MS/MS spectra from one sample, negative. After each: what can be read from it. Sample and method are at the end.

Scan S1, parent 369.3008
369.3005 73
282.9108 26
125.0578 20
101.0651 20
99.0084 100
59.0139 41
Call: The ion is C22H41O4-. tR 333 s. CE 30.
Assigned peaks: m/z 369.3005 C22H41O4- precursor; m/z 99.0084 C4H3O3-; m/z 59.0139 C2H3O2-

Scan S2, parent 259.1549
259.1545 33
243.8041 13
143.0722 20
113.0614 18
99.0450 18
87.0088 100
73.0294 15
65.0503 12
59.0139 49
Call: The ion is C13H23O5-. tR 332 s. CE 30.
Assigned peaks: m/z 259.1545 C13H23O5- precursor; m/z 143.0722 C7H11O3- (loss of C6H12O2); m/z 113.0614 C6H9O2- (loss of C7H14O3); m/z 99.0450 C5H7O2- (loss of C8H16O3); m/z 87.0088 C3H3O3- (loss of C10H20O2); m/z 73.0294 C3H5O2- (loss of C10H18O3); m/z 59.0139 C2H3O2-

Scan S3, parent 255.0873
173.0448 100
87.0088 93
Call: The ion is C12H15O6-. tR 331 s. CE 30.
Assigned peaks: m/z 173.0448 C7H9O5- (loss of C5H6O); m/z 87.0088 C3H3O3- (loss of C9H12O3)

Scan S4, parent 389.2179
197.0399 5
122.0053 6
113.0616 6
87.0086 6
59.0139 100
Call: The ion is C19H33O8-. tR 331 s. CE 30.
Assigned peaks: m/z 113.0616 C6H9O2-; m/z 87.0086 C3H3O3-; m/z 59.0139 C2H3O2-

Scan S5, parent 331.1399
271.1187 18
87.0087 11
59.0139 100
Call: The ion is C15H23O8-. tR 331 s. CE 30.
Assigned peaks: m/z 271.1187 C13H19O6- (loss of C2H4O2); m/z 87.0087 C3H3O3-; m/z 59.0139 C2H3O2-

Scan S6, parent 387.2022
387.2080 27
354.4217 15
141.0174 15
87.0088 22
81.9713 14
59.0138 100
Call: The ion is C19H31O8-. tR 332 s. CE 30.
Assigned peaks: m/z 87.0088 C3H3O3-; m/z 59.0138 C2H3O2-

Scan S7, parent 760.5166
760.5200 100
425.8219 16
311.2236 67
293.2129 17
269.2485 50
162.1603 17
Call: No confident match or formula. tR 332 s. CE 30.

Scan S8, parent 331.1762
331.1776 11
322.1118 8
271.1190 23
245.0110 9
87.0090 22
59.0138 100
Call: The ion is C16H27O7-. tR 332 s. CE 30.
Assigned peaks: m/z 331.1776 C16H27O7- precursor; m/z 271.1190 C13H19O6- (loss of C3H8O); m/z 87.0090 C3H3O3-; m/z 59.0138 C2H3O2-

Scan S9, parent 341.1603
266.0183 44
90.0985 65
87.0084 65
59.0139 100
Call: The ion is C17H25O7-. tR 331 s. CE 30.
Assigned peaks: m/z 87.0084 C3H3O3-; m/z 59.0139 C2H3O2-

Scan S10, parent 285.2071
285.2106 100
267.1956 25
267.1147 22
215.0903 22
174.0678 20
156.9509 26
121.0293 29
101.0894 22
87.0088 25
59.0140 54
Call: The ion is C16H29O4-. tR 333 s. CE 30.
Assigned peaks: m/z 267.1956 C16H27O3- (loss of H2O); m/z 121.0293 C7H5O2- (loss of C9H24O2); m/z 87.0088 C3H3O3- (loss of C13H26O); m/z 59.0140 C2H3O2-

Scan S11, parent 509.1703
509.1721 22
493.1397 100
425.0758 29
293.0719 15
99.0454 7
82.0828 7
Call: Unknown. tR 331 s. CE 30.

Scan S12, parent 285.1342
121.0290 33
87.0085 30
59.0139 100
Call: The ion is C14H21O6-. tR 331 s. CE 30.
Assigned peaks: m/z 121.0290 C7H5O2- (loss of C7H16O4); m/z 87.0085 C3H3O3- (loss of C11H18O3); m/z 59.0139 C2H3O2-

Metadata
Organism: Caenorhabditis elegans
MS platform: Thermo Orbitrap ID-X Tribrid
Study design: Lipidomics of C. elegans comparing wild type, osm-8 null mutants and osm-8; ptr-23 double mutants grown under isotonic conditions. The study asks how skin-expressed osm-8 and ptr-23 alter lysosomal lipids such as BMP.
This injection: method: negative mode lipidomics, C18; medium: NGM plates with OP50, 51 mM NaCl; time: day 1 adult; genotype: osm-8(dr170) ptr-23(dr180) double mutant; material: whole worms (day 1 adults)
Title: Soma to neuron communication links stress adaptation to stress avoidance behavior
